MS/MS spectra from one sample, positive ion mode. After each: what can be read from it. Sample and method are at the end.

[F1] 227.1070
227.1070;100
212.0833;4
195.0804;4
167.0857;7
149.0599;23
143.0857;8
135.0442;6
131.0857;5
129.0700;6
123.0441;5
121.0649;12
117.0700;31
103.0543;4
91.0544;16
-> Composition C15H15O2+; not identified further. (p = 1.00). RT = 4.8 min.
Peaks:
- 91.0544 = C7H7+
- 103.0543 = C8H7+
- 117.0700 = C9H9+
- 121.0649 = C8H9O+
- 123.0441 = C7H7O2+
- 129.0700 = C10H9+ (loss of C5H6O2)
- 131.0857 = C10H11+ (loss of C5H4O2)
- 135.0442 = C8H7O2+ (loss of C7H8)
- 143.0857 = C11H11+ (loss of C4H4O2)
- 149.0599 = C9H9O2+ (loss of C6H6)
- 167.0857 = C13H11+ (loss of C2H4O2)
- 195.0804 = C14H11O+ (loss of CH4O)
- 212.0833 = C14H12O2+•
- 227.1070 = precursor

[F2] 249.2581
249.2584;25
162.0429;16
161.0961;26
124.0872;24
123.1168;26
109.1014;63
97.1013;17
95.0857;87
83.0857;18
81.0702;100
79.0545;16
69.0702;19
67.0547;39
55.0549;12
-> Composition C18H33+; not identified further. (p = 1.00). RT = 4.8 min.
Peaks:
- 55.0549 = C4H7+
- 67.0547 = C5H7+
- 69.0702 = C5H9+
- 79.0545 = C6H7+
- 81.0702 = C6H9+
- 83.0857 = C6H11+
- 95.0857 = C7H11+
- 97.1013 = C7H13+
- 109.1014 = C8H13+
- 123.1168 = C9H15+
- 249.2584 = precursor

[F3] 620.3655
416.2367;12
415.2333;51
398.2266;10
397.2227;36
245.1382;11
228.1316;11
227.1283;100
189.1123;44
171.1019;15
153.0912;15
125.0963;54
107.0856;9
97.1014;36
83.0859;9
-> Tentative composition C30H54NO12+. RT = 4.9 min.
Peaks:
- 83.0859 = C6H11+
- 97.1014 = C7H13+
- 107.0856 = C8H11+
- 125.0963 = C8H13O+
- 153.0912 = C9H13O2+
- 171.1019 = C9H15O3+
- 189.1123 = C9H17O4+
- 227.1283 = C12H19O4+
- 245.1382 = C12H21O5+
- 397.2227 = C21H33O7+
- 415.2333 = C21H35O8+

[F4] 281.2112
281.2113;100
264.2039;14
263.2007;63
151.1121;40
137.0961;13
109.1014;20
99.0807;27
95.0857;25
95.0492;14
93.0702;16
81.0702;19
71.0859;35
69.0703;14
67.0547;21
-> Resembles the [M+H]+ spectrum of FA 18:3;O (m/z 295.2268); the precursor differs by -CH2. Formula C17H28O3, [M+H]+. Probably one CH2 fewer (demethylated form or lower homolog); the site is not known. The scaffold is a hypothesis. RT = 4.9 min.
Peaks:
- 67.0547 = C5H7+
- 69.0703 = C5H9+
- 71.0859 = C5H11+
- 81.0702 = C6H9+
- 93.0702 = C7H9+
- 95.0492 = C6H7O+
- 95.0857 = C7H11+
- 99.0807 = C6H11O+
- 109.1014 = C8H13+
- 137.0961 = C9H13O+
- 151.1121 = C10H15O+
- 263.2007 = C17H27O2+ (loss of H2O)
- 281.2113 = precursor

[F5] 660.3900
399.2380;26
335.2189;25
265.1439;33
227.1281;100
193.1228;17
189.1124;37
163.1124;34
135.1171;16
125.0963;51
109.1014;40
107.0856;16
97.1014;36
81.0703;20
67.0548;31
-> C33H58NO12+; most likely C33H54O12 as [M+NH4]+. No structure assigned. (p = 0.93). RT = 4.9 min.
Peaks:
- 67.0548 = C5H7+
- 81.0703 = C6H9+
- 97.1014 = C7H13+
- 107.0856 = C8H11+
- 109.1014 = C8H13+
- 125.0963 = C8H13O+
- 135.1171 = C10H15+
- 163.1124 = C11H15O+
- 189.1124 = C9H17O4+
- 193.1228 = C12H17O2+
- 227.1281 = C12H19O4+
- 265.1439 = C15H21O4+
- 399.2380 = C21H35O7+

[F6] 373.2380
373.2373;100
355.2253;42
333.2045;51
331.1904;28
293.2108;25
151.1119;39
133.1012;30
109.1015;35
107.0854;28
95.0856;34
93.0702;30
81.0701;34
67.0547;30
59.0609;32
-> Tentative composition C23H33O4+. (p = 0.86). RT = 4.9 min.
Peaks:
- 67.0547 = C5H7+
- 81.0701 = C6H9+
- 93.0702 = C7H9+
- 95.0856 = C7H11+
- 107.0854 = C8H11+
- 109.1015 = C8H13+
- 133.1012 = C10H13+
- 151.1119 = C10H15O+
- 293.2108 = C18H29O3+ (loss of C5H4O)
- 331.1904 = C20H27O4+ (loss of C3H6)
- 333.2045 = C20H29O4+ (loss of C3H4)
- 355.2253 = C23H31O3+ (loss of H2O)
- 373.2373 = precursor

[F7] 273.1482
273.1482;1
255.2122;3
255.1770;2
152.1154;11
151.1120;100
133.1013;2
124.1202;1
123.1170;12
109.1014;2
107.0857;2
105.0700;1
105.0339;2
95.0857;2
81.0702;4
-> C17H21O3+; most likely C17H20O3 as [M+H]+. No structure assigned. (p = 0.94). RT = 4.9 min.
Candidates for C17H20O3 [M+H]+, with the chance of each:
- (4,7,7-trimethyl-5-oxo-2-bicyclo[2.2.1]heptanyl) benzoate, CC12CC(OC(=O)c3ccccc3)C(CC1=O)C2(C)C: 7%
- CC12CCC(C(OC(=O)c3ccccc3)C1=O)C2(C)C (in silico): 6%
- CC12CCC(CC1=O)C2(C)COC(=O)c1ccccc1: 5%
- CC1(C)C2CCC1(COC(=O)c1ccccc1)C(=O)C2: 5%
- not listed: 77%
Peaks:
- 123.1170 = C9H15+
- 151.1120 = C10H15O+
- 273.1482 = precursor

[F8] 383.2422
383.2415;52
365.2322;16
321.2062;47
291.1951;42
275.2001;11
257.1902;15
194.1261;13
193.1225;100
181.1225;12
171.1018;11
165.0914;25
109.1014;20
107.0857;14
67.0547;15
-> Tentative composition C21H35O6+. Another ion of the same compound would help confirm this. (p = 0.77). RT = 5.0 min.
Peaks:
- 67.0547 = C5H7+
- 107.0857 = C8H11+
- 109.1014 = C8H13+
- 165.0914 = C10H13O2+
- 171.1018 = C9H15O3+
- 181.1225 = C11H17O2+
- 193.1225 = C12H17O2+
- 257.1902 = C18H25O+
- 275.2001 = C18H27O2+
- 291.1951 = C18H27O3+ (loss of C3H8O3)
- 321.2062 = C19H29O4+ (loss of C2H6O2)
- 365.2322 = C21H33O5+ (loss of H2O)
- 383.2415 = precursor

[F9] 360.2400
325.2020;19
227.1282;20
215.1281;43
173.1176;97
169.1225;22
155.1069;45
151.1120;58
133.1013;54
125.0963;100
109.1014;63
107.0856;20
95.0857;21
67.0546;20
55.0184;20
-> Composition C18H34NO6+; not identified further. (p = 0.96). RT = 5.0 min.
Peaks:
- 55.0184 = C3H3O+
- 67.0546 = C5H7+
- 95.0857 = C7H11+
- 107.0856 = C8H11+
- 109.1014 = C8H13+
- 125.0963 = C8H13O+
- 133.1013 = C10H13+
- 151.1120 = C10H15O+
- 155.1069 = C9H15O2+
- 169.1225 = C10H17O2+
- 173.1176 = C9H17O3+
- 215.1281 = C11H19O4+
- 227.1282 = C12H19O4+
- 325.2020 = C18H29O5+ (loss of H2O + NH3)

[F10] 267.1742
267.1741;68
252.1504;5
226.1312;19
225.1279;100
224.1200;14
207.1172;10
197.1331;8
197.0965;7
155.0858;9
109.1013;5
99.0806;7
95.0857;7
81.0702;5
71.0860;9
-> Composition C19H23O+; not identified further. (p = 1.00). RT = 5.0 min.
Peaks:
- 71.0860 = C5H11+
- 81.0702 = C6H9+
- 95.0857 = C7H11+
- 99.0806 = C6H11O+
- 109.1013 = C8H13+
- 155.0858 = C12H11+
- 197.0965 = C14H13O+ (loss of C5H10)
- 197.1331 = C15H17+ (loss of C4H6O)
- 207.1172 = C16H15+ (loss of C3H8O)
- 224.1200 = C16H16O+•
- 225.1279 = C16H17O+ (loss of C3H6)
- 267.1741 = precursor

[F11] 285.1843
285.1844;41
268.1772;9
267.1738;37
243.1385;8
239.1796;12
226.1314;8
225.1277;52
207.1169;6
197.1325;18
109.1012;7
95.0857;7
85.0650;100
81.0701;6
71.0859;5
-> Composition C19H25O2+; not identified further. (p = 1.00). RT = 5.0 min.
Peaks:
- 71.0859 = C5H11+
- 81.0701 = C6H9+
- 85.0650 = C5H9O+
- 95.0857 = C7H11+
- 109.1012 = C8H13+
- 197.1325 = C15H17+ (loss of C4H8O2)
- 207.1169 = C16H15+ (loss of C3H10O2)
- 225.1277 = C16H17O+ (loss of C3H8O)
- 239.1796 = C18H23+ (loss of CH2O2)
- 243.1385 = C16H19O2+ (loss of C3H6)
- 267.1738 = C19H23O+ (loss of H2O)
- 285.1844 = precursor

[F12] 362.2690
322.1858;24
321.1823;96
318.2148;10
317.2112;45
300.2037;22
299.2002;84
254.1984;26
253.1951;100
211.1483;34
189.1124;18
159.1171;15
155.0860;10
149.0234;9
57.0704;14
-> C22H36NO3+; most likely C22H32O3 as [M+NH4]+. No structure assigned. Likely class: Prenol lipids. (p = 0.95). RT = 5.0 min.
Candidates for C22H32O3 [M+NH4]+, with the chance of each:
- 7beta-ethoxycallitirisic acid, CCOC1CC2C(C)(C(=O)O)CCCC2(C)c2ccc(C(C)C)cc21: 23%
- CCOC(=O)C1(C)CCCC2(C)c3ccc(C(C)C)cc3C(O)CC12: 7%
- not listed: 70%
Peaks:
- 57.0704 = C4H9+
- 149.0234 = C8H5O3+
- 155.0860 = C12H11+
- 159.1171 = C12H15+
- 253.1951 = C19H25+
- 299.2002 = C20H27O2+ (loss of C2H9NO)
- 317.2112 = C20H29O3+ (loss of C2H7N)

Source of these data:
Instrument: Q Exactive
Preparation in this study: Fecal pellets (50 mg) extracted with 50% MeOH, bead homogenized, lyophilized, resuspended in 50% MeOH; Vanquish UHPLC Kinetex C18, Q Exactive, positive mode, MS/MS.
Run details: material: bedding; run type: medium control
Data set: ONR RatStudy
